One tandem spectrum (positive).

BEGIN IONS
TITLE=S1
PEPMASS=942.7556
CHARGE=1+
91.055 999 C7H7+
81.071 965 C6H9+
67.055 896 C5H7+
93.071 793 C7H9+
95.086 755 C7H11+
79.055 711 C6H7+
621.488 607
105.071 576 C8H9+
119.086 499 C9H11+
131.086 496 C10H11+
623.504 437
107.086 401 C8H11+
133.102 399 C10H13+
337.274 366
109.102 325 C8H13+
121.102 324 C9H13+
117.070 323 C9H9+
597.489 323
69.071 277 C5H9+
145.101 266 C11H13+
147.117 236 C11H15+
203.180 207 C15H23+
201.164 188 C15H21+
129.070 176 C10H9+
647.505 174
159.117 174 C12H15+
622.491 168
645.487 160
143.086 157 C11H11+
161.133 157 C12H17+
123.117 150 C9H15+
157.102 145 C12H13+
171.117 142 C13H15+
135.117 140 C10H15+
83.086 131 C6H11+
942.746 128 C59H101NNaO6+ (precursor)
END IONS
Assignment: The ion is C59H101NNaO6+. Another ion of the same compound would help confirm this. Confidence 0.98. RT = 12.1 min

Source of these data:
Source: Homo sapiens
Sample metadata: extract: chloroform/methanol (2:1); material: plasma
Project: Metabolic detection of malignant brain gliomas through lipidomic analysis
Keywords: Malignant brain gliomas, Lipidomics
